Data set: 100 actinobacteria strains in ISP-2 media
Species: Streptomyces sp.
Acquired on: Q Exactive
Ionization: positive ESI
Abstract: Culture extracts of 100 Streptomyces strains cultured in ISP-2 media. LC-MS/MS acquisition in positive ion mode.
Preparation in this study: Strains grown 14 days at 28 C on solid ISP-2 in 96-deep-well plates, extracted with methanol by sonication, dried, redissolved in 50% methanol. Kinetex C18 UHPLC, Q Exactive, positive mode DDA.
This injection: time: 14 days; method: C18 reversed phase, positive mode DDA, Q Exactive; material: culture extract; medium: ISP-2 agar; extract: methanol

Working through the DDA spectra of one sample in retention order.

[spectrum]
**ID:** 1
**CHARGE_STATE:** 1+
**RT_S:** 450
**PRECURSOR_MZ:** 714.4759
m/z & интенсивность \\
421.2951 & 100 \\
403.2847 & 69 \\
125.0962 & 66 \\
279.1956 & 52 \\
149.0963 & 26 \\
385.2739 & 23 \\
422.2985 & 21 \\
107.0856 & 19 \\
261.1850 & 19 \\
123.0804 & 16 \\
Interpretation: C38H68NO11+; most likely C38H64O11 as [M+NH4]+. No structure assigned. Confidence 0.98.
Fragment ions: 107.0856 C8H11+; 123.0804 C8H11O+; 125.0962 C8H13O+; 149.0963 C10H13O+; 261.1850 C17H25O2+; 279.1956 C17H27O3+; 385.2739 C25H37O3+; 403.2847 C25H39O4+; 421.2951 C25H41O5+

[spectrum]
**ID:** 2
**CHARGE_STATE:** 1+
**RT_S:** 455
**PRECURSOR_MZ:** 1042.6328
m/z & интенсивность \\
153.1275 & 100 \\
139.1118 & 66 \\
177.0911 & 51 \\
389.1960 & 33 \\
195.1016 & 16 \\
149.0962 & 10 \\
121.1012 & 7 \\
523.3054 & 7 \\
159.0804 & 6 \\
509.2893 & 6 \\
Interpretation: C54H88O18, [M+NH4]+: Elaiophylin or an isomer (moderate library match). CCC1C(C)OC(O)(C(C)C(O)C(C)C2OC(=O)C=CC=CC(C)C(C(C)C(O)C(C)C3(O)CC(OC4CC(O)C(O)C(C)O4)C(CC)C(C)O3)OC(=O)C=CC=CC2C)CC1OC1CC(O)C(O)C(C)O1.
Fragment ions: 121.1012 C9H13+; 149.0962 C10H13O+; 153.1275 C10H17O+; 159.0804 C11H11O+; 177.0911 C11H13O2+; 195.1016 C11H15O3+; 389.1960 C22H29O6+

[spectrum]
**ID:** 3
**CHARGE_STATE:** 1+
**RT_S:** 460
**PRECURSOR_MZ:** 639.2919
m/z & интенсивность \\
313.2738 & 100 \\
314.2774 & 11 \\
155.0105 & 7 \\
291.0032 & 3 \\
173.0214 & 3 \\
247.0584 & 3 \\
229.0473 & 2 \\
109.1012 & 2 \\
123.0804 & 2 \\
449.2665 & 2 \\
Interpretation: No confident match or formula.

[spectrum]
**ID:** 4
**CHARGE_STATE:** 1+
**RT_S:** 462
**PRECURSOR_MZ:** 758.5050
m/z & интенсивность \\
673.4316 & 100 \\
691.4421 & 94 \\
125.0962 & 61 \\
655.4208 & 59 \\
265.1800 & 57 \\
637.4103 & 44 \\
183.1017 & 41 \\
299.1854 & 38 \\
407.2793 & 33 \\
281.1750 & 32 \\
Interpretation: C40H72NO12+; most likely C40H68O12 as [M+NH4]+. No structure assigned. Confidence 0.98.
Fragment ions: 125.0962 C8H13O+; 183.1017 C10H15O3+; 265.1800 C16H25O3+; 281.1750 C16H25O4+; 299.1854 C16H27O5+; 407.2793 C24H39O5+; 655.4208 C39H59O8+; 673.4316 C39H61O9+ loss of CH11NO3; 691.4421 C39H63O10+ loss of CH9NO2

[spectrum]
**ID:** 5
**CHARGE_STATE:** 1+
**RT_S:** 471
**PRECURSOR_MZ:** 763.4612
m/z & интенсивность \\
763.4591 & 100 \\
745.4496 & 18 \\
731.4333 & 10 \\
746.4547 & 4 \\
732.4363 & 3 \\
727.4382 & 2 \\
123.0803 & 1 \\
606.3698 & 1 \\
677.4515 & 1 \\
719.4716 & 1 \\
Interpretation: C40H68NaO12+; most likely C40H68O12 as [M+Na]+. No structure assigned. Confidence 0.96.
Fragment ions: 123.0803 C8H11O+; 731.4333 C39H64NaO11+ loss of CH4O; 745.4496 C40H66NaO11+ loss of H2O; 763.4591 C40H68NaO12+ (precursor)

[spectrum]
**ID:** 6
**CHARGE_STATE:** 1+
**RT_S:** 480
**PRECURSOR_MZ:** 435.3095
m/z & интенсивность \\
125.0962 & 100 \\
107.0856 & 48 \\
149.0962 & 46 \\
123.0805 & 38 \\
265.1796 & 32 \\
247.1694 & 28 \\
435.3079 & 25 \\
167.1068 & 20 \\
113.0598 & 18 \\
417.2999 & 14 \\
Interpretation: Composition C26H43O5+; not identified further. Confidence 0.95.
Fragment ions: 107.0856 C8H11+; 113.0598 C6H9O2+; 123.0805 C8H11O+; 125.0962 C8H13O+; 149.0962 C10H13O+; 167.1068 C10H15O2+; 247.1694 C16H23O2+; 265.1796 C16H25O3+; 417.2999 C26H41O4+ loss of H2O; 435.3079 C26H43O5+ (precursor)

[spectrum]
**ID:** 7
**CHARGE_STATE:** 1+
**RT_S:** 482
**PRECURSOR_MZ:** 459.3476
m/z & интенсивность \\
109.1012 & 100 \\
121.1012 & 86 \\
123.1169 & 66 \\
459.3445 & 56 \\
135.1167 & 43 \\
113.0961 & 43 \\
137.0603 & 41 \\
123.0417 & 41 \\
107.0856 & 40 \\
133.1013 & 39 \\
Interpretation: Composition C29H47O4+; not identified further. Confidence 1.00.
Fragment ions: 107.0856 C8H11+; 109.1012 C8H13+; 113.0961 C7H13O+; 121.1012 C9H13+; 123.1169 C9H15+; 133.1013 C10H13+; 135.1167 C10H15+; 137.0603 C8H9O2+; 459.3445 C29H47O4+ (precursor)

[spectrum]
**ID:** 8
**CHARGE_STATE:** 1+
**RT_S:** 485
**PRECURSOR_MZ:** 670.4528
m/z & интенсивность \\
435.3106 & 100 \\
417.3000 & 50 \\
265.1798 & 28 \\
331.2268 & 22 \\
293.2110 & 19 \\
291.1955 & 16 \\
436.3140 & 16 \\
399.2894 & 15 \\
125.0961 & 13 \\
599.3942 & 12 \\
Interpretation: C36H64NO10+; most likely C36H60O10 as [M+NH4]+. No structure assigned. Confidence 0.98.
Fragment ions: 125.0961 C8H13O+; 265.1798 C16H25O3+; 291.1955 C18H27O3+; 293.2110 C18H29O3+; 331.2268 C21H31O3+; 417.3000 C26H41O4+; 435.3106 C26H43O5+; 599.3942 C36H55O7+ loss of H9NO3

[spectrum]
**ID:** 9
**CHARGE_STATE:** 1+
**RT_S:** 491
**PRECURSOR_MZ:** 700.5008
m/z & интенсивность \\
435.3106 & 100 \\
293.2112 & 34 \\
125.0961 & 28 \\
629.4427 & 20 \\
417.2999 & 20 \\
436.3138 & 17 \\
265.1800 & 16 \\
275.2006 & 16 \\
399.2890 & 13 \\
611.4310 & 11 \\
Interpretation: C38H70NO10+; most likely C38H66O10 as [M+NH4]+. No structure assigned. Confidence 0.98.
Fragment ions: 125.0961 C8H13O+; 265.1800 C16H25O3+; 275.2006 C18H27O2+; 293.2112 C18H29O3+; 435.3106 C26H43O5+; 611.4310 C38H59O6+ loss of H11NO4; 629.4427 C38H61O7+ loss of H9NO3

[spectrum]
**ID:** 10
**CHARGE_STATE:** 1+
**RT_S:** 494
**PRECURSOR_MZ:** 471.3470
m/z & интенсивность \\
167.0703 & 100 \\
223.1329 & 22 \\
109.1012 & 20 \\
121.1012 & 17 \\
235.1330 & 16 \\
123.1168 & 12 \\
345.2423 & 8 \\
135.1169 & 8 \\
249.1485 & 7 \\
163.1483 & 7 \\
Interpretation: Composition C30H47O4+; not identified further. Confidence 1.00.
Fragment ions: 109.1012 C8H13+; 121.1012 C9H13+; 123.1168 C9H15+; 135.1169 C10H15+; 163.1483 C12H19+; 167.0703 C9H11O3+; 223.1329 C13H19O3+; 235.1330 C14H19O3+; 249.1485 C15H21O3+; 345.2423 C22H33O3+

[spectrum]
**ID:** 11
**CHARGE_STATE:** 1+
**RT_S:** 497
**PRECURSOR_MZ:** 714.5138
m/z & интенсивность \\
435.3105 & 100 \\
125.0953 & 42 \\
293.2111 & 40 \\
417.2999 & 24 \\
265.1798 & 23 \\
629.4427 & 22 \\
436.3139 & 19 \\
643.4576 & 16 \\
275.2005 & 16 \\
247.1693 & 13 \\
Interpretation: C39H72NO10+; most likely C39H68O10 as [M+NH4]+. No structure assigned. Confidence 0.92.
Fragment ions: 125.0953 C8H13O+; 247.1693 C16H23O2+; 265.1798 C16H25O3+; 275.2005 C18H27O2+; 293.2111 C18H29O3+; 435.3105 C26H43O5+; 629.4427 C38H61O7+ loss of CH11NO3; 643.4576 C39H63O7+ loss of H9NO3

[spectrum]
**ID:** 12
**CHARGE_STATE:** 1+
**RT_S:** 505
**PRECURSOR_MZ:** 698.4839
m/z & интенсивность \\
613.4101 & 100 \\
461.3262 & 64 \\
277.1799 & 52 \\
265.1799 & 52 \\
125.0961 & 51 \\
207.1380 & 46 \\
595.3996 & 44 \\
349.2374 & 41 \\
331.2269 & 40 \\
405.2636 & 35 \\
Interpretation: C38H68NO10+; most likely C38H64O10 as [M+NH4]+. No structure assigned. Confidence 0.98.
Fragment ions: 125.0961 C8H13O+; 207.1380 C13H19O2+; 265.1799 C16H25O3+; 277.1799 C17H25O3+; 331.2269 C21H31O3+; 349.2374 C21H33O4+; 405.2636 C24H37O5+; 461.3262 C28H45O5+; 595.3996 C37H55O6+; 613.4101 C37H57O7+ loss of CH11NO3

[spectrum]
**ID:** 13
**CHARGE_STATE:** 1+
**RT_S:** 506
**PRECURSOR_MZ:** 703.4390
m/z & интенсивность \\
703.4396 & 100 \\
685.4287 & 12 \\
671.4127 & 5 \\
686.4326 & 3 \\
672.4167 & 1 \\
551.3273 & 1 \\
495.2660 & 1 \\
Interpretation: C38H64NaO10+; most likely C38H64O10 as [M+Na]+. No structure assigned. This ion alone may not settle the call. Confidence 0.91.
Fragment ions: 671.4127 C37H60NaO9+ loss of CH4O; 685.4287 C38H62NaO9+ loss of H2O; 703.4396 C38H64NaO10+ (precursor)

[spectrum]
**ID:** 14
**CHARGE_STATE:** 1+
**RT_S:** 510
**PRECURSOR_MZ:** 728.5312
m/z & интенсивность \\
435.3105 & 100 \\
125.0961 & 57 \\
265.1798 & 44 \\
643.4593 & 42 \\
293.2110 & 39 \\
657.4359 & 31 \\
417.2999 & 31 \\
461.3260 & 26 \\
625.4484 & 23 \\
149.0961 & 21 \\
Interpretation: C40H74NO10+; most likely C40H70O10 as [M+NH4]+. No structure assigned. Confidence 0.97.
Fragment ions: 125.0961 C8H13O+; 149.0961 C10H13O+; 265.1798 C16H25O3+; 293.2110 C18H29O3+; 435.3105 C26H43O5+; 625.4484 C39H61O6+; 643.4593 C39H63O7+ loss of CH11NO3
Possible structures for C40H70O10 [M+NH4]+ (probability): 17% COC1CC(CC2CCC(C)C(C(C)CO)O2)OC2(OC(C)(C3CCC(C)(C4OC(C5OC(O)(CO)C(C)CC5C)CC4C)O3)CC2C)C1C; 5% COC1CC(CC2CCC(C)C(C(C)C(=O)O)O2)OC2(OC(C)(C3CCC(C)(C4OC(C(O)C(C)CC(C)C(C)O)CC4C)O3)CC2C)C1C; 78% other

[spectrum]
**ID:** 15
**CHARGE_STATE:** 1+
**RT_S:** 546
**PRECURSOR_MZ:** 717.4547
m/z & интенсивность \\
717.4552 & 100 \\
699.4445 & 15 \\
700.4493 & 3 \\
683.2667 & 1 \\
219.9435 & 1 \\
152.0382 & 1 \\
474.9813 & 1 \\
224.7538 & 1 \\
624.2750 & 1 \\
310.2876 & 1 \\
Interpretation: C39H66NaO10+; most likely C39H66O10 as [M+Na]+. No structure assigned. This ion alone may not settle the call. Confidence 0.93.
Fragment ions: 699.4445 C39H64NaO9+ loss of H2O; 717.4552 C39H66NaO10+ (precursor)

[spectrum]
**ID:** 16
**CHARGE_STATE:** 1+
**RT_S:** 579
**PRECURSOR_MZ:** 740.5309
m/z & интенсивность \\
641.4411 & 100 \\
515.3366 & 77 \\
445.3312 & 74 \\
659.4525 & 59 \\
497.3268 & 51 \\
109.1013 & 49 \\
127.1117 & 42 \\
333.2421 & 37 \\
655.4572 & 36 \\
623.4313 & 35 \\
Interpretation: C41H74NO10+; most likely C41H70O10 as [M+NH4]+. No structure assigned. Confidence 0.97.
Fragment ions: 109.1013 C8H13+; 127.1117 C8H15O+; 333.2421 C21H33O3+; 445.3312 C28H45O4+; 623.4313 C39H59O6+; 641.4411 C39H61O7+ loss of C2H13NO3; 655.4572 C40H63O7+ loss of CH11NO3; 659.4525 C39H63O8+ loss of C2H11NO2

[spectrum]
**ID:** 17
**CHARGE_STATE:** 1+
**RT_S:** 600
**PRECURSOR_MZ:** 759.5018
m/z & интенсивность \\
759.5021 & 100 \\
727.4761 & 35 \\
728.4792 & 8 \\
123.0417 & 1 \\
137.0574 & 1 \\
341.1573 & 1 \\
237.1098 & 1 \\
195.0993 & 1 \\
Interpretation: Composition C42H72NaO10+; not identified further. Likely class: Macrolides and analogues. Confidence 0.97.
Fragment ions: 727.4761 C41H68NaO9+ loss of CH4O; 759.5021 C42H72NaO10+ (precursor)
